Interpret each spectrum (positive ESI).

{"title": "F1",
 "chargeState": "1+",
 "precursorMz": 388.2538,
 "data": [[89.0602, 100, "C4H9O2+"], [133.0860, 67], [371.2380, 21], [177.1121, 15, "C8H17O4+"], [87.0446, 5, "C4H7O2+"], [353.1305, 3], [283.1812, 3], [371.1849, 3], [221.1417, 3], [335.1564, 2], [353.1672, 2], [327.2092, 2]]}
Annotation: [M+NH4]+ of C16H34O9: Octaethylene glycol, OCCOCCOCCOCCOCCOCCOCCOCCO, or an isomer much like it. RT 220 s.
Possible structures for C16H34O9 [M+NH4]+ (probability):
Octaethylene glycol, OCCOCCOCCOCCOCCOCCOCCOCCO, p=45%
not listed, p=55%

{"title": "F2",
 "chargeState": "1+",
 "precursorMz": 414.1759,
 "data": [[379.1385, 100, "C19H23O8+ (H2O + NH3 lost)"], [361.1282, 62, "C19H21O7+ (2 H2O + NH3 lost)"], [397.1531, 58], [333.1335, 49, "C18H21O6+ (CH7NO3 lost)"], [351.1438, 39, "C18H23O7+ (CH5NO2 lost)"], [315.1229, 39, "C18H19O5+ (CH9NO4 lost)"], [361.1655, 26], [379.1003, 23], [351.1060, 22], [287.1270, 22], [397.1104, 21], [379.1772, 21], [273.1122, 20, "C16H17O4+"], [269.1179, 20, "C17H17O3+"]]}
Annotation: Likely formula C19H24O9 ([M+NH4]+, ion C19H28NO9+). RT 213 s.

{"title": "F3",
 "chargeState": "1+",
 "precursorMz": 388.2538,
 "data": [[89.0602, 100, "C4H9O2+ from *CCOCCO"], [133.0860, 71], [371.2273, 23, "C16H35O9+ (NH3 lost)"], [177.1121, 18, "C8H17O4+ from *CCOCCOCCOCCO"], [87.0446, 4], [283.1749, 3], [327.2015, 3], [221.1382, 3]]}
Annotation: Octaethylene glycol, OCCOCCOCCOCCOCCOCCOCCOCCO; C16H34O9, [M+NH4]+. No standard was run. RT 214 s.
Possible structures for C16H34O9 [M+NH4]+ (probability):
Octaethylene glycol, OCCOCCOCCOCCOCCOCCOCCOCCO, p=91%
not listed, p=9%

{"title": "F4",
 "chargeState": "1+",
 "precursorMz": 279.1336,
 "data": [[279.1338, 100, "C14H19N2O4+ (precursor)"], [261.1229, 37, "C14H17N2O3+ (H2O lost)"], [247.1076, 23, "C13H15N2O3+ (CH4O lost)"], [163.0866, 21, "C9H11N2O+"], [147.0916, 17, "C9H11N2+"], [261.1594, 12], [229.0972, 9, "C13H13N2O2+ (CH6O2 lost)"], [247.1455, 8], [173.0963, 7], [123.1169, 7, "C9H15+"], [234.1117, 7, "C13H16NO3+ (CH3NO lost)"], [124.0755, 6, "C7H10NO+"], [215.1038, 6], [233.1287, 5, "C13H17N2O2+ (CH2O2 lost)"]]}
Annotation: Composition C14H19N2O4+; not identified further. RT 209 s.

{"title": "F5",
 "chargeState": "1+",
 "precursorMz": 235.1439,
 "data": [[203.1179, 100, "C12H15N2O+ (CH4O lost)"], [235.1446, 59, "C13H19N2O2+ (precursor)"], [217.1347, 11, "C13H17N2O+ (H2O lost)"], [175.1239, 5, "C11H15N2+ (C2H4O2 lost)"], [146.0838, 5], [188.0946, 4], [217.0971, 3], [189.0887, 2], [190.0858, 2], [217.0605, 2], [161.0960, 2]]}
Annotation: Likely formula C13H18N2O2 ([M+H]+, ion C13H19N2O2+). RT 213 s.

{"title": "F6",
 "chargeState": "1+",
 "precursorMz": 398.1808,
 "data": [[363.1444, 100, "C19H23O7+ (H2O + NH3 lost)"], [381.1550, 81, "C19H25O8+ (NH3 lost)"], [345.1335, 78, "C19H21O6+ (2 H2O + NH3 lost)"], [317.1388, 49, "C18H21O5+ (CH7NO3 lost)"], [335.1495, 41, "C18H23O6+ (CH5NO2 lost)"], [363.1069, 37], [381.1176, 37], [299.1281, 32, "C18H19O4+ (CH9NO4 lost)"], [335.1122, 29, "C17H19O7+ (C2H9NO lost)"], [271.1330, 25, "C17H19O3+"], [327.1231, 20, "C19H19O5+ (H9NO3 lost)"], [275.1281, 19, "C16H19O4+"], [345.1701, 19], [229.1222, 19, "C15H17O2+"]]}
Annotation: Likely formula C19H24O8 ([M+NH4]+, ion C19H28NO8+). RT 227 s.

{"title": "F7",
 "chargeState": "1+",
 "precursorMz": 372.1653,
 "data": [[337.1284, 100, "C17H21O7+ (H2O + NH3 lost)"], [355.1375, 56], [319.1177, 50, "C17H19O6+ (2 H2O + NH3 lost)"], [291.1230, 39, "C16H19O5+ (CH7NO3 lost)"], [309.1327, 38, "C16H21O6+ (CH5NO2 lost)"], [319.1545, 35], [337.1647, 30], [273.1122, 22, "C16H17O4+ (CH9NO4 lost)"], [203.1065, 22, "C13H15O2+"], [245.1169, 21, "C15H17O3+"], [301.1434, 17], [231.1014, 17, "C14H15O3+"], [277.1074, 17, "C15H17O5+ (C2H9NO3 lost)"], [99.0445, 16, "C5H7O2+"]]}
Annotation: Likely formula C17H22O8 ([M+NH4]+, ion C17H26NO8+). RT 226 s.

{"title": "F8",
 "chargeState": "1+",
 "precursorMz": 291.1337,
 "data": [[291.1338, 100, "C15H19N2O4+ (precursor)"], [245.1291, 35, "C14H17N2O2+ (CH2O2 lost)"], [273.1229, 29, "C15H17N2O3+ (H2O lost)"], [215.1183, 14, "C13H15N2O+ (C2H4O3 lost)"], [124.0758, 13, "C7H10NO+"], [274.1077, 8, "C15H16NO4+ (NH3 lost)"], [246.1115, 8], [259.1074, 7, "C14H15N2O3+ (CH4O lost)"], [273.1585, 7], [273.0865, 6], [132.0842, 4], [228.1021, 4, "C14H14NO2+ (CH5NO2 lost)"], [205.0978, 4, "C11H13N2O2+ (C4H6O2 lost)"], [147.0917, 4, "C9H11N2+"]]}
Annotation: Composition C15H19N2O4+; not identified further. RT 233 s.

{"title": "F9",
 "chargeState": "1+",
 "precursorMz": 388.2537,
 "data": [[89.0602, 100, "C4H9O2+ from *CCOCCO"], [133.0859, 68], [371.2272, 23, "C16H35O9+ (NH3 lost)"], [177.1120, 16, "C8H17O4+ from *CCOCCOCCOCCO"], [87.0446, 5, "C4H7O2+"], [283.1749, 3], [327.2010, 3], [221.1380, 2]]}
Annotation: Octaethylene glycol, OCCOCCOCCOCCOCCOCCOCCOCCO; C16H34O9, [M+NH4]+. No standard was run. Class: Organooxygen compounds. RT 208 s.
Possible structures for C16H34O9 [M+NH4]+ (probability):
Octaethylene glycol, OCCOCCOCCOCCOCCOCCOCCOCCO, p=91%
not listed, p=9%

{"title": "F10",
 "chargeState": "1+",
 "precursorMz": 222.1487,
 "data": [[222.1484, 100, "C13H20NO2+ (precursor)"], [150.0912, 19, "C9H12NO+ (C4H8O lost)"], [204.1381, 15, "C13H18NO+ (H2O lost)"], [204.1011, 11], [108.0810, 10, "C7H10N+"], [176.1430, 5, "C12H18N+ (CH2O2 lost)"], [122.0965, 5, "C8H12N+"], [179.1061, 5, "C11H15O2+ (C2H5N lost)"], [99.0444, 5, "C5H7O2+"], [176.1056, 4], [204.0644, 4], [106.0654, 4, "C7H8N+"], [194.1538, 4, "C12H20NO+ (CO lost)"], [176.0701, 3]]}
Annotation: Composition C13H20NO2+; not identified further. RT 220 s.

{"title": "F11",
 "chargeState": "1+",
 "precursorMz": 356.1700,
 "data": [[321.1339, 100, "C17H21O6+ (H2O + NH3 lost)"], [339.1451, 62, "C17H23O7+ (NH3 lost)"], [303.1231, 53, "C17H19O5+ (2 H2O + NH3 lost)"], [275.1281, 44, "C16H19O4+ (CH7NO3 lost)"], [257.1175, 30, "C16H17O3+ (CH9NO4 lost)"], [293.1390, 30, "C16H21O5+ (CH5NO2 lost)"], [321.0967, 23], [339.1054, 22], [229.1223, 22, "C15H17O2+"], [215.1071, 20, "C14H15O2+"], [321.1701, 18], [111.0445, 18, "C6H7O2+"], [233.1171, 16, "C14H17O3+"], [173.0959, 16]]}
Annotation: Composition C17H26NO7+; not identified further. RT 230 s.

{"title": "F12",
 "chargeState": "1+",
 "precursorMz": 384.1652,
 "data": [[349.1283, 100, "C18H21O7+ (H2O + NH3 lost)"], [367.1377, 98], [321.1330, 58, "C17H21O6+ (CH5NO2 lost)"], [303.1230, 48, "C17H19O5+ (CH7NO3 lost)"], [331.1173, 45, "C18H19O6+ (2 H2O + NH3 lost)"], [331.1544, 35], [349.1652, 35], [257.1172, 24, "C16H17O3+"], [285.1159, 23], [285.1487, 21], [275.1279, 20, "C16H19O4+"], [243.1015, 20, "C15H15O3+"], [303.1588, 19], [259.1329, 18, "C16H19O3+"]]}
Annotation: Likely formula C18H22O8 ([M+NH4]+, ion C18H26NO8+). RT 234 s.

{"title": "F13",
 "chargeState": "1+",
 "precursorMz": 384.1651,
 "data": [[349.1287, 100, "C18H21O7+ (H2O + NH3 lost)"], [367.1388, 100, "C18H23O8+ (NH3 lost)"], [303.1236, 51, "C17H19O5+ (CH7NO3 lost)"], [331.1178, 50, "C18H19O6+ (2 H2O + NH3 lost)"], [366.1093, 41], [321.1348, 40], [384.1613, 38, "C18H26NO8+ (precursor)"], [349.1657, 31], [285.1129, 25, "C17H17O4+ (CH9NO4 lost)"], [331.1543, 24], [313.1071, 21, "C18H17O5+ (H9NO3 lost)"], [243.1011, 20, "C15H15O3+"], [285.1491, 19], [257.1176, 18, "C16H17O3+"]]}
Annotation: Composition C18H26NO8+; not identified further. RT 211 s.

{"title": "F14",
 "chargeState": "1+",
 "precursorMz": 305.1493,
 "data": [[305.1500, 100, "C16H21N2O4+ (precursor)"], [229.1336, 33, "C14H17N2O+ (C2H4O3 lost)"], [287.1384, 25, "C16H19N2O3+ (H2O lost)"], [273.1230, 21, "C15H17N2O3+ (CH4O lost)"], [245.1302, 9], [287.1015, 8], [259.1453, 5, "C15H19N2O2+ (CH2O2 lost)"], [161.1075, 5], [259.1073, 4, "C14H15N2O3+ (C2H6O lost)"], [288.1230, 4, "C16H18NO4+ (NH3 lost)"], [150.0545, 3, "C8H8NO2+"], [241.1239, 3], [107.0858, 3, "C8H11+"], [171.1160, 3, "C13H15+"]]}
Annotation: Composition C16H21N2O4+; not identified further. RT 228 s.

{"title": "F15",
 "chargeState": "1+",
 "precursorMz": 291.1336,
 "data": [[291.1340, 100, "C15H19N2O4+ (precursor)"], [273.1234, 34, "C15H17N2O3+ (H2O lost)"], [132.0842, 12], [245.1304, 8], [205.0975, 7, "C11H13N2O2+ (C4H6O2 lost)"], [274.1078, 5, "C15H16NO4+ (NH3 lost)"], [273.1579, 5], [246.1121, 4, "C14H16NO3+ (CH3NO lost)"], [84.0815, 4, "C5H10N+"], [161.1075, 4], [259.1076, 4, "C14H15N2O3+ (CH4O lost)"], [231.1126, 3, "C13H15N2O2+ (C2H4O2 lost)"], [273.0863, 3], [259.1442, 3]]}
Annotation: Composition C15H19N2O4+; not identified further. RT 221 s.

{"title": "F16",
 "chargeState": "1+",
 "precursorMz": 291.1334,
 "data": [[291.1341, 100, "C15H19N2O4+ (precursor)"], [273.1230, 25, "C15H17N2O3+ (H2O lost)"], [245.1300, 12], [205.0973, 10, "C11H13N2O2+ (C4H6O2 lost)"], [259.1079, 6, "C14H15N2O3+ (CH4O lost)"], [274.1081, 5, "C15H16NO4+ (NH3 lost)"], [132.0840, 5], [246.1116, 5], [273.1581, 5], [273.0866, 5], [124.0759, 4, "C7H10NO+"], [215.1189, 4, "C13H15N2O+ (C2H4O3 lost)"], [259.1451, 4], [231.1133, 3, "C13H15N2O2+ (C2H4O2 lost)"]]}
Annotation: Composition C15H19N2O4+; not identified further. RT 227 s.

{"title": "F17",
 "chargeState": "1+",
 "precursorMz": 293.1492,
 "data": [[293.1502, 100, "C15H21N2O4+ (precursor)"], [275.1387, 41, "C15H19N2O3+ (H2O lost)"], [247.1452, 8, "C14H19N2O2+ (CH2O2 lost)"], [261.1231, 6, "C14H17N2O3+ (CH4O lost)"], [248.1275, 5, "C14H18NO3+ (CH3NO lost)"], [275.1032, 5], [147.0911, 5, "C9H11N2+"], [257.1276, 5], [233.1311, 5], [229.1367, 4], [249.1595, 4, "C14H21N2O2+ (CO2 lost)"], [276.1236, 3, "C15H18NO4+ (NH3 lost)"], [124.0760, 3, "C7H10NO+"], [231.1145, 3]]}
Annotation: Composition C15H21N2O4+; not identified further. RT 207 s.

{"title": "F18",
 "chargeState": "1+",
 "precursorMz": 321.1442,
 "data": [[321.1433, 100, "C16H21N2O5+ (precursor)"], [303.1335, 34, "C16H19N2O4+ (H2O lost)"], [277.0967, 25], [289.1187, 11, "C15H17N2O4+ (CH4O lost)"], [303.1699, 10], [191.0853, 10, "C15H11+"], [275.1368, 9], [261.1218, 9], [259.1442, 8, "C15H19N2O2+ (CH2O3 lost)"], [303.0954, 8], [285.1211, 8], [182.0811, 6, "C9H12NO3+"], [217.0759, 6, "C15H9N2+"], [114.0553, 6, "C5H8NO2+"]]}
Annotation: Composition C16H21N2O5+; not identified further. RT 225 s.

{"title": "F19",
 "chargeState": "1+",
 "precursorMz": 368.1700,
 "data": [[351.1452, 100, "C18H23O7+ (NH3 lost)"], [333.1342, 87, "C18H21O6+ (H2O + NH3 lost)"], [368.1717, 67, "C18H26NO7+ (precursor)"], [305.1392, 46, "C17H21O5+ (CH5NO2 lost)"], [315.1236, 44, "C18H19O5+ (2 H2O + NH3 lost)"], [287.1282, 43, "C17H19O4+ (CH7NO3 lost)"], [350.1614, 32], [269.1177, 22, "C17H17O3+ (CH9NO4 lost)"], [350.1218, 22], [241.1219, 21, "C16H17O2+"], [315.1596, 20], [351.1071, 19], [333.0973, 18], [227.1071, 17, "C15H15O2+"]]}
Annotation: Composition C18H26NO7+; not identified further. RT 235 s.

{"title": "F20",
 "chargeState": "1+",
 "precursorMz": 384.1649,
 "data": [[349.1282, 100, "C18H21O7+ (H2O + NH3 lost)"], [367.1392, 93, "C18H23O8+ (NH3 lost)"], [321.1336, 50, "C17H21O6+ (CH5NO2 lost)"], [303.1230, 48, "C17H19O5+ (CH7NO3 lost)"], [331.1171, 39, "C18H19O6+ (2 H2O + NH3 lost)"], [331.1541, 33], [349.1649, 31], [275.1280, 23, "C16H19O4+"], [285.1124, 22, "C17H17O4+ (CH9NO4 lost)"], [257.1160, 22], [313.1428, 20], [243.1005, 19], [303.1589, 19], [366.1477, 18]]}
Annotation: Likely formula C18H22O8 ([M+NH4]+, ion C18H26NO8+). RT 228 s.

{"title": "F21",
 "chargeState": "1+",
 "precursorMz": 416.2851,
 "data": [[89.0602, 100, "C4H9O2+"], [133.0860, 95], [371.2270, 46, "C16H35O9+ (C2H7N lost)"], [381.1543, 35], [363.1452, 28], [177.1124, 26, "C8H17O4+"], [381.1159, 25], [345.1328, 22], [399.1205, 19], [335.1139, 17], [363.1035, 17], [335.1447, 16], [317.1385, 16], [353.1182, 12]]}
Annotation: Likely formula C18H38O9 ([M+NH4]+, ion C18H42NO9+). Class: Organooxygen compounds. RT 208 s.

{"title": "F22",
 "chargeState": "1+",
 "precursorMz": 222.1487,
 "data": [[222.1488, 100, "C13H20NO2+ (precursor)"], [150.0912, 17, "C9H12NO+ (C4H8O lost)"], [204.1380, 16, "C13H18NO+ (H2O lost)"], [204.1008, 12], [108.0811, 12, "C7H10N+"], [176.1430, 7, "C12H18N+ (CH2O2 lost)"], [176.1061, 6], [122.0964, 5, "C8H12N+"], [106.0654, 5, "C7H8N+"], [162.0547, 4], [179.1063, 4, "C11H15O2+ (C2H5N lost)"], [204.0647, 4], [187.1481, 4], [194.1171, 4, "C11H16NO2+ (C2H4 lost)"]]}
Annotation: Composition C13H20NO2+; not identified further. RT 208 s.

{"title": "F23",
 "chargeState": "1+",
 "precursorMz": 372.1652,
 "data": [[337.1285, 100, "C17H21O7+ (H2O + NH3 lost)"], [355.1385, 77, "C17H23O8+ (NH3 lost)"], [99.0444, 69, "C5H7O2+"], [319.1177, 50, "C17H19O6+ (2 H2O + NH3 lost)"], [291.1232, 43, "C16H19O5+ (CH7NO3 lost)"], [319.1544, 40], [309.1339, 36, "C16H21O6+ (CH5NO2 lost)"], [89.0602, 27, "C4H9O2+"], [231.1015, 27, "C14H15O3+"], [273.1129, 25, "C16H17O4+ (CH9NO4 lost)"], [337.1645, 25], [203.1064, 25, "C13H15O2+"], [245.1174, 20, "C15H17O3+"], [229.1216, 18, "C15H17O2+"]]}
Annotation: Likely formula C17H22O8 ([M+NH4]+, ion C17H26NO8+). RT 220 s.

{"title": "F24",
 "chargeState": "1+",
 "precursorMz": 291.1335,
 "data": [[291.1342, 100, "C15H19N2O4+ (precursor)"], [273.1234, 36, "C15H17N2O3+ (H2O lost)"], [132.0843, 27], [84.0813, 10, "C5H10N+"], [245.1281, 9, "C14H17N2O2+ (CH2O2 lost)"], [259.1082, 6, "C14H15N2O3+ (CH4O lost)"], [246.1121, 5, "C14H16NO3+ (CH3NO lost)"], [161.1076, 5], [274.1079, 5, "C15H16NO4+ (NH3 lost)"], [273.1586, 5], [231.1160, 4], [205.0974, 3, "C11H13N2O2+ (C4H6O2 lost)"], [273.0872, 2], [228.1020, 2, "C14H14NO2+ (CH5NO2 lost)"]]}
Annotation: Composition C15H19N2O4+; not identified further. RT 216 s.

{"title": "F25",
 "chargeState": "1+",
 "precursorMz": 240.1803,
 "data": [[103.0757, 100, "C5H11O2+ from *CCOCCOC"], [147.1014, 17, "C7H15O3+ from *CCOCCOCCOC"], [223.1538, 14, "C10H23O5+ (NH3 lost)"], [89.0602, 3], [133.0858, 2]]}
Annotation: Tetraglyme, COCCOCCOCCOCCOC; C10H22O5, [M+NH4]+. No standard was run. RT 220 s.
Possible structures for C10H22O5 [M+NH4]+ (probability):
Tetraglyme, COCCOCCOCCOCCOC, p=97%
not listed, p=3%

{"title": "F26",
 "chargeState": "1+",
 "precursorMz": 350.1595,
 "data": [[350.1606, 100, "C18H24NO6+ (precursor)"], [332.1504, 81, "C18H22NO5+ (H2O lost)"], [81.0705, 28, "C6H9+"], [109.0651, 27, "C7H9O+"], [224.0916, 25, "C11H14NO4+"], [304.1543, 15, "C17H22NO4+ (CH2O2 lost)"], [314.1397, 14, "C18H20NO4+ (2 H2O lost)"], [333.1418, 9], [286.1442, 7, "C17H20NO3+ (CH2O2 + H2O lost)"], [318.1425, 7], [206.0809, 6, "C11H12NO3+"], [332.1154, 6], [288.1609, 5], [79.0549, 5, "C6H7+"]]}
Annotation: Composition C18H24NO6+; not identified further. RT 207 s.

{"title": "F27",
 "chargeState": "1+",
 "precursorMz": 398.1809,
 "data": [[363.1440, 100, "C19H23O7+ (H2O + NH3 lost)"], [381.1550, 88, "C19H25O8+ (NH3 lost)"], [345.1333, 67, "C19H21O6+ (2 H2O + NH3 lost)"], [317.1386, 57, "C18H21O5+ (CH7NO3 lost)"], [398.1845, 39, "C19H28NO8+ (precursor)"], [335.1495, 37, "C18H23O6+ (CH5NO2 lost)"], [381.1166, 34], [299.1278, 33, "C18H19O4+ (CH9NO4 lost)"], [363.1060, 33], [335.1123, 24, "C17H19O7+ (C2H9NO lost)"], [271.1328, 24, "C17H19O3+"], [327.1229, 21, "C19H19O5+ (H9NO3 lost)"], [257.1171, 18, "C16H17O3+"], [229.1220, 17, "C15H17O2+"]]}
Annotation: Composition C19H28NO8+; not identified further. RT 236 s.

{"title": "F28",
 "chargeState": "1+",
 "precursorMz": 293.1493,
 "data": [[293.1504, 100, "C15H21N2O4+ (precursor)"], [275.1389, 31, "C15H19N2O3+ (H2O lost)"], [261.1236, 11, "C14H17N2O3+ (CH4O lost)"], [248.1277, 9, "C14H18NO3+ (CH3NO lost)"], [247.1459, 7], [276.1238, 5, "C15H18NO4+ (NH3 lost)"], [275.1024, 5], [243.1133, 4, "C14H15N2O2+ (CH6O2 lost)"], [233.1279, 4, "C13H17N2O2+ (C2H4O2 lost)"], [257.1275, 4], [187.1113, 3, "C13H15O+"], [230.1180, 3, "C14H16NO2+ (CH5NO2 lost)"], [124.0756, 3, "C7H10NO+"], [220.0969, 3, "C12H14NO3+ (C3H7NO lost)"]]}
Annotation: Composition C15H21N2O4+; not identified further. RT 213 s.

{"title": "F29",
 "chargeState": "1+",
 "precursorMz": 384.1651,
 "data": [[349.1281, 100, "C18H21O7+ (H2O + NH3 lost)"], [367.1382, 90, "C18H23O8+ (NH3 lost)"], [303.1230, 47, "C17H19O5+ (CH7NO3 lost)"], [331.1176, 43, "C18H19O6+ (2 H2O + NH3 lost)"], [384.1606, 41], [321.1335, 41, "C17H21O6+ (CH5NO2 lost)"], [331.1541, 29], [349.1656, 26], [257.1174, 23, "C16H17O3+"], [285.1125, 22, "C17H17O4+ (CH9NO4 lost)"], [275.1277, 18, "C16H19O4+"], [99.0445, 17, "C5H7O2+"], [313.1434, 17], [215.1075, 16, "C14H15O2+"]]}
Annotation: Likely formula C18H22O8 ([M+NH4]+, ion C18H26NO8+). RT 217 s.

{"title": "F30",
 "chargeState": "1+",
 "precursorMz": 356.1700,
 "data": [[321.1337, 100, "C17H21O6+ (H2O + NH3 lost)"], [339.1449, 83, "C17H23O7+ (NH3 lost)"], [303.1230, 60, "C17H19O5+ (2 H2O + NH3 lost)"], [275.1279, 48, "C16H19O4+ (CH7NO3 lost)"], [293.1392, 34, "C16H21O5+ (CH5NO2 lost)"], [257.1172, 33, "C16H17O3+ (CH9NO4 lost)"], [143.0705, 28, "C7H11O3+"], [339.1069, 27], [321.0974, 26], [111.0444, 24, "C6H7O2+"], [285.1122, 23, "C17H17O4+ (H9NO3 lost)"], [215.1065, 22, "C14H15O2+"], [229.1224, 21, "C15H17O2+"], [261.1118, 20, "C15H17O4+ (C2H9NO3 lost)"]]}
Annotation: Likely formula C17H22O7 ([M+NH4]+, ion C17H26NO7+). RT 223 s.

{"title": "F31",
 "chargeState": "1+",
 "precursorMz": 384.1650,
 "data": [[349.1290, 100, "C18H21O7+ (H2O + NH3 lost)"], [367.1382, 97, "C18H23O8+ (NH3 lost)"], [321.1342, 44, "C17H21O6+ (CH5NO2 lost)"], [303.1235, 39, "C17H19O5+ (CH7NO3 lost)"], [331.1183, 38, "C18H19O6+ (2 H2O + NH3 lost)"], [349.1651, 27], [331.1543, 25], [285.1124, 22, "C17H17O4+ (CH9NO4 lost)"], [215.1066, 20, "C14H15O2+"], [257.1176, 18, "C16H17O3+"], [313.1438, 18], [275.1280, 18, "C16H19O4+"], [233.1171, 16, "C14H17O3+"], [229.1218, 16, "C15H17O2+"]]}
Annotation: Composition C18H26NO8+; not identified further. RT 222 s.

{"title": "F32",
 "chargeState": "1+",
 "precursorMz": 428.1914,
 "data": [[393.1552, 100, "C20H25O8+ (H2O + NH3 lost)"], [411.1196, 77], [393.1172, 73], [375.1457, 71], [347.1496, 59, "C19H23O6+ (CH7NO3 lost)"], [365.1207, 53], [347.1121, 43, "C18H19O7+ (C2H11NO2 lost)"], [411.1697, 37], [329.1388, 35, "C19H21O5+ (CH9NO4 lost)"], [357.1332, 34, "C20H21O6+ (H9NO3 lost)"], [365.1618, 32], [375.1020, 31], [301.1431, 26, "C18H21O4+"], [287.1279, 25, "C17H19O4+"]]}
Annotation: Likely formula C20H26O9 ([M+NH4]+, ion C20H30NO9+). RT 223 s.

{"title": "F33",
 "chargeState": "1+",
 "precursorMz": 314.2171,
 "data": [[103.0757, 100, "C5H11O2+"], [89.0602, 68, "C4H9O2+"], [133.0860, 50], [297.1904, 41, "C13H29O7+ (NH3 lost)"], [147.1015, 28, "C7H15O3+"], [279.1231, 20], [297.1346, 12], [177.1123, 12], [261.1124, 11], [233.1172, 10], [251.1273, 7], [184.0970, 5], [215.1064, 5], [191.1068, 5]]}
Annotation: Likely formula C13H28O7 ([M+NH4]+, ion C13H32NO7+). RT 212 s.
Possible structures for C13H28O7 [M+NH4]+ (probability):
hexaethylene glycol monomethyl ether, COCCOCCOCCOCCOCCOCCO, p=46%
not listed, p=54%

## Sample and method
Source given for the study: environmental samples
Instrument: Q Exactive
Preparation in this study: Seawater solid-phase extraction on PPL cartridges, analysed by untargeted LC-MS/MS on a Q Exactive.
Extract: PPL solid-phase extraction
Material: coastal sea water DOM
Title: Coastla Survey from Algoa Bay South Africa
MassIVE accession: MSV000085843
